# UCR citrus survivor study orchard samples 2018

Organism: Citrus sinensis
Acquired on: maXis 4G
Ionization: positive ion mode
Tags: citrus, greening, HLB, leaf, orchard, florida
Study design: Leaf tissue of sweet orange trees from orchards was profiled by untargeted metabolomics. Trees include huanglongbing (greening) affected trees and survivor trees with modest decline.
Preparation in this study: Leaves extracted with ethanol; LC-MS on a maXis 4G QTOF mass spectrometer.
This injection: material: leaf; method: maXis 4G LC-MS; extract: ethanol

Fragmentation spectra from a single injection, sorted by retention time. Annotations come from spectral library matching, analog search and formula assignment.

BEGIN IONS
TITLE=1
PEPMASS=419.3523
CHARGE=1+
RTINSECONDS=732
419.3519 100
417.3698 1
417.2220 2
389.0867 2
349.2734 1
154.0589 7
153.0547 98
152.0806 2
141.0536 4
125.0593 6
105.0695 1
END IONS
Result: Ion C27H47O3+, likely [M+H]+ of C27H46O3; structure open. (p = 0.91).
Peaks: 125.0593: C7H9O2+; 153.0547: C8H9O3+; 419.3519: C27H47O3+ precursor
Structure candidates for C27H46O3 [M+H]+, most likely first: CCCCCCCCCCCCCCCCCCCCC1=CC(=O)C=C(OC)C1=O (in silico) (8%); COc1c(O)cc(O)cc1CCC(C)CCCC(C)CCCC(C)CCC=C(C)C (4%); none of these (88%)

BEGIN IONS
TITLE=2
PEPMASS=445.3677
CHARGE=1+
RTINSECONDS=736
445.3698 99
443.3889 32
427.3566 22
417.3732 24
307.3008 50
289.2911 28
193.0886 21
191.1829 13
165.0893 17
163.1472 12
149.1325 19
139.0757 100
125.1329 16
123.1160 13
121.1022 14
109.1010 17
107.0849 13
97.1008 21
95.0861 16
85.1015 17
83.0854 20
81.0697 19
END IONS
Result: The ion is C29H49O3+. (p = 0.98).
Peaks: 81.0697: C6H9+; 83.0854: C6H11+; 85.1015: C6H13+; 95.0861: C7H11+; 97.1008: C7H13+; 107.0849: C8H11+; 109.1010: C8H13+; 121.1022: C9H13+; 123.1160: C9H15+; 125.1329: C9H17+; 139.0757: C8H11O2+; 149.1325: C11H17+; 307.3008: C21H39O+; 417.3732: C28H49O2+; 427.3566: C29H47O2+; 445.3698: C29H49O3+ precursor
Structure candidates for C29H48O3 [M+H]+, most likely first: CC(=CCC1=C(C)C(=O)C2(C)OC2(C)C1=O)CCCC(C)CCCC(C)CCCC(C)C (7%); Cc1c(C)c2c(c(C=O)c1O)CCC(C)(CCCC(C)CCCC(C)CCCC(C)C)O2 (4%); none of these (89%)

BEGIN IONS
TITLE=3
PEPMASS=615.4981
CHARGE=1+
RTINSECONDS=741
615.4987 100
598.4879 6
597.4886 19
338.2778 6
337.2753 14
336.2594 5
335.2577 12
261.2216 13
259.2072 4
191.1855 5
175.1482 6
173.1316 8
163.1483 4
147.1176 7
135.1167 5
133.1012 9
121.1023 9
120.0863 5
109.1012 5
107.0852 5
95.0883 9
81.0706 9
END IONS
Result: Best ion formula, uncertain: C39H67O5+.
Peaks: 81.0706: C6H9+; 107.0852: C8H11+; 109.1012: C8H13+; 133.1012: C10H13+; 135.1167: C10H15+; 147.1176: C11H15+; 163.1483: C12H19+; 175.1482: C13H19+; 261.2216: C18H29O+; 335.2577: C21H35O3+; 337.2753: C21H37O3+; 597.4886: C39H65O4+

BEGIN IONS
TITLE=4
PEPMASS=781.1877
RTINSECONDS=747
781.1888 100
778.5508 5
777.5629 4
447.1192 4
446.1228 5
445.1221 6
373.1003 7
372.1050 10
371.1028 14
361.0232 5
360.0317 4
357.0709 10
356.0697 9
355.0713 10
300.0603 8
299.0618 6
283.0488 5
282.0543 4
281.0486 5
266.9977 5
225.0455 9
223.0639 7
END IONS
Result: No annotation.

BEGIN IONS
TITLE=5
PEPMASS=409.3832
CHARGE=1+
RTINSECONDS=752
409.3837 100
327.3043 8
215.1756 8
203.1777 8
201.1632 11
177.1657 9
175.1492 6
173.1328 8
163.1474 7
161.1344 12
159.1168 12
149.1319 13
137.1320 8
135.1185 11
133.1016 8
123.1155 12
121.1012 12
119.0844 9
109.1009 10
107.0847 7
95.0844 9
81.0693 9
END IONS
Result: The ion is C30H49+. (p = 0.99).
Peaks: 81.0693: C6H9+; 107.0847: C8H11+; 109.1009: C8H13+; 121.1012: C9H13+; 133.1016: C10H13+; 137.1320: C10H17+; 149.1319: C11H17+; 159.1168: C12H15+; 163.1474: C12H19+; 173.1328: C13H17+; 175.1492: C13H19+; 201.1632: C15H21+; 327.3043: C24H39+; 409.3837: C30H49+ precursor

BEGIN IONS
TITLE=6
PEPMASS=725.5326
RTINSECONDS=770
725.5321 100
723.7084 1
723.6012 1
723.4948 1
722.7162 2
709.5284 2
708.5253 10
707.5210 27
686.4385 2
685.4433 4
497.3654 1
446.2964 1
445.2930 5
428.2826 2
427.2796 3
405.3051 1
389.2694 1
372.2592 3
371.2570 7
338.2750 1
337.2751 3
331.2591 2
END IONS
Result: Not annotated.

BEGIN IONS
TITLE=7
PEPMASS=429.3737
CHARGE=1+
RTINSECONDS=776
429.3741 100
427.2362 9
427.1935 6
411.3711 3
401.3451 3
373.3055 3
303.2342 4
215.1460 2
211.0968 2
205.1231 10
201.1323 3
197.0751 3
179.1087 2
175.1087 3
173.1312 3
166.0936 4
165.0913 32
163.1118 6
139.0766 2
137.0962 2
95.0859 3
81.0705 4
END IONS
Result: The ion is C29H49O2+. (p = 0.96).
Peaks: 81.0705: C6H9+; 95.0859: C7H11+; 137.0962: C9H13O+; 163.1118: C11H15O+; 165.0913: C10H13O2+; 205.1231: C13H17O2+; 429.3741: C29H49O2+ precursor

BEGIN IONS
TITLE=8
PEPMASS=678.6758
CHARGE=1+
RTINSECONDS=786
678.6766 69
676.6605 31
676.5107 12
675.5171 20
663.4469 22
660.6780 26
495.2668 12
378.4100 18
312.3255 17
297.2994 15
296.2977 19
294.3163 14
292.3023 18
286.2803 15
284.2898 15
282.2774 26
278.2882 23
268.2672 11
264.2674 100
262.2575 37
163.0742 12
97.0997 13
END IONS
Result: Fragments are those of a ceramide. Mass fits Cer 18:1;O2/26:0, C44H87NO3, as [M+H]+. Double-bond positions are not determined.
Peaks: 294.3163: C20H40N+; 312.3255: C20H42NO+; 378.4100: C26H52N+; 678.6766: C44H88NO3+ precursor

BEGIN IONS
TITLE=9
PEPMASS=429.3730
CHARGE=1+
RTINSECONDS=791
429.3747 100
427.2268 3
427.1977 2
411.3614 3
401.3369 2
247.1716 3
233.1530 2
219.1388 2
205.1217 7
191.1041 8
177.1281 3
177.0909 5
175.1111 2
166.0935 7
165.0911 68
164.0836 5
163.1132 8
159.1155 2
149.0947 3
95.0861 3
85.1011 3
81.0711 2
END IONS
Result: The ion is C29H49O2+. Likely class: Prenol lipids. (p = 0.98).
Peaks: 95.0861: C7H11+; 165.0911: C10H13O2+; 177.0909: C11H13O2+; 177.1281: C12H17O+; 205.1217: C13H17O2+; 429.3747: C29H49O2+ precursor
Structure candidates for C29H48O2 [M+H]+, most likely first: Cc1c(C)c2c(c(C)c1O)CCC(C)(C=CCC(C)CCCC(C)CCCC(C)C)O2 (26%); none of these (74%)

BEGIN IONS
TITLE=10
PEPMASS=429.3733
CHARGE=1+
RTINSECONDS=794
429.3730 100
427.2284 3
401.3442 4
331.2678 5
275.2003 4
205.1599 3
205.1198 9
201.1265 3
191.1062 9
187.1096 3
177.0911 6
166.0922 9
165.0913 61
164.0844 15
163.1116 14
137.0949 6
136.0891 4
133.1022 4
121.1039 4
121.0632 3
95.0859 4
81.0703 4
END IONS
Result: The ion is C29H49O2+. (p = 0.99).
Peaks: 81.0703: C6H9+; 95.0859: C7H11+; 133.1022: C10H13+; 163.1116: C11H15O+; 165.0913: C10H13O2+; 177.0911: C11H13O2+; 191.1062: C12H15O2+; 205.1599: C14H21O+; 275.2003: C18H27O2+; 429.3730: C29H49O2+ precursor

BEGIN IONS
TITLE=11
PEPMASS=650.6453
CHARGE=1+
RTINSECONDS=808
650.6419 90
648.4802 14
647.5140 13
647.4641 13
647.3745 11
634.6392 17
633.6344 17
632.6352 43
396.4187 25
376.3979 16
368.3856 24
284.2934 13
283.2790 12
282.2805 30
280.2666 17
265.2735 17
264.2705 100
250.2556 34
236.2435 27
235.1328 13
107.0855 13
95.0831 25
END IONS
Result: Head-group and chain ions give ceramide: Cer 18:1;O2/24:0, C42H83NO3, [M+H]+.
Peaks: 107.0855: C8H11+; 282.2805: C18H36NO+; 632.6352: C42H82NO2+; 650.6419: C42H84NO3+ precursor

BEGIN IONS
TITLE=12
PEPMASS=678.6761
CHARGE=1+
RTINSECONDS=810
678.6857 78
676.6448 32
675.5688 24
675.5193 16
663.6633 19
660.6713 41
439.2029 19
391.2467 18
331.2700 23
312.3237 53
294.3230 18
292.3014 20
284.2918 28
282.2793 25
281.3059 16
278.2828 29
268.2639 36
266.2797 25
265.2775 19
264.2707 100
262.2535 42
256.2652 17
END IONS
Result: Cer 44:1;O2, C44H87NO3, [M+H]+; ceramide by its class-specific fragments.
Peaks: 262.2535: C18H32N+; 268.2639: C17H34NO+; 282.2793: C18H36NO+

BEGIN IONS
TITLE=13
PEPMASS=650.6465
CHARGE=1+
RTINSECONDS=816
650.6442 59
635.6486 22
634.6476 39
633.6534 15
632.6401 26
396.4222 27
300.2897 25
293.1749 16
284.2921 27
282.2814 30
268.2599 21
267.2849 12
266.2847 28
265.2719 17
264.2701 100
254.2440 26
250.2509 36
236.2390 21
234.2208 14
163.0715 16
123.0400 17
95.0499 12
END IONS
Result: Cer 18:1;O2/24:0, C42H83NO3, [M+H]+; ceramide by its class-specific fragments.
Peaks: 95.0499: C6H7O+; 266.2847: C18H36N+; 300.2897: C18H38NO2+; 650.6442: C42H84NO3+ precursor

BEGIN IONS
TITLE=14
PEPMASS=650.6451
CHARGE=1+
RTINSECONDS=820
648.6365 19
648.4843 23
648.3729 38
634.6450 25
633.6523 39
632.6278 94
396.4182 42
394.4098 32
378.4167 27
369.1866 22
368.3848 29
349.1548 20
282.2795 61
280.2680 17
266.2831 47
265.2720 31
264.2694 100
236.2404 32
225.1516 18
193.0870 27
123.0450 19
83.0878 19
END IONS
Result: Cer 18:1;O2/24:0, C42H83NO3, [M+H]+; ceramide by its class-specific fragments.
Peaks: 123.0450: C7H7O2+; 264.2694: C18H34N+; 282.2795: C18H36NO+

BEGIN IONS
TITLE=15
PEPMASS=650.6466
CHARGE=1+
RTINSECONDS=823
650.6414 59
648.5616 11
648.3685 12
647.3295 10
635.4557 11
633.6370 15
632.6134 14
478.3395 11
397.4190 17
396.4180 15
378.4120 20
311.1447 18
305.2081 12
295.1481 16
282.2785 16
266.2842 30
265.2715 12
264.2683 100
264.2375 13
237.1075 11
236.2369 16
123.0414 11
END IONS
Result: Lipid: Cer 18:1;O2/24:0 (C42H83NO3, [M+H]+).
Peaks: 236.2369: C16H30N+; 264.2683: C18H34N+; 266.2842: C18H36N+; 282.2785: C18H36NO+; 650.6414: C42H84NO3+ precursor

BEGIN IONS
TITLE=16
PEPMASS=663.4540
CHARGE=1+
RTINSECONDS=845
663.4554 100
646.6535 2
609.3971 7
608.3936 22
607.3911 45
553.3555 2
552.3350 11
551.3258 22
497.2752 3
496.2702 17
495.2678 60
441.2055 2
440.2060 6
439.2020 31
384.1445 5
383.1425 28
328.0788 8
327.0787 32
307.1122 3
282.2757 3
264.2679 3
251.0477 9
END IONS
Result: Tris(2,4-di-tert-butylphenyl)phosphate, C42H63O4P, [M+H]+, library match (level 2). SMILES CC(C)(C)c1ccc(OP(=O)(Oc2ccc(C(C)(C)C)cc2C(C)(C)C)Oc2ccc(C(C)(C)C)cc2C(C)(C)C)c(C(C)(C)C)c1.
Peaks: 327.0787: C18H16O4P+; 383.1425: C22H24O4P+; 439.2020: C26H32O4P+; 495.2678: C30H40O4P+; 552.3350: C34H49O4P+•; 607.3911: C38H56O4P+; 663.4554: C42H64O4P+ precursor

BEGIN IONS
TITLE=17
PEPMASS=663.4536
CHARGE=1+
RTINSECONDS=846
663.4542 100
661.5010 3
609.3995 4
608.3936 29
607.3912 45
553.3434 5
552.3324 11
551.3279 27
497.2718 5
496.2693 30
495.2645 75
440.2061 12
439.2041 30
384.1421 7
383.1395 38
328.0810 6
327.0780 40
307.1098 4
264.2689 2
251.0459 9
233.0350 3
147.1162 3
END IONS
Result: Neutral formula C42H63O4P ([M+H]+); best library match Tris(2,4-di-tert-butylphenyl)phosphate, SMILES CC(C)(C)c1ccc(OP(=O)(Oc2ccc(C(C)(C)C)cc2C(C)(C)C)Oc2ccc(C(C)(C)C)cc2C(C)(C)C)c(C(C)(C)C)c1.
Peaks: 327.0780: C18H16O4P+; 383.1395: C22H24O4P+; 439.2041: C26H32O4P+; 495.2645: C30H40O4P+; 551.3279: C34H48O4P+; 607.3912: C38H56O4P+; 663.4542: C42H64O4P+ precursor
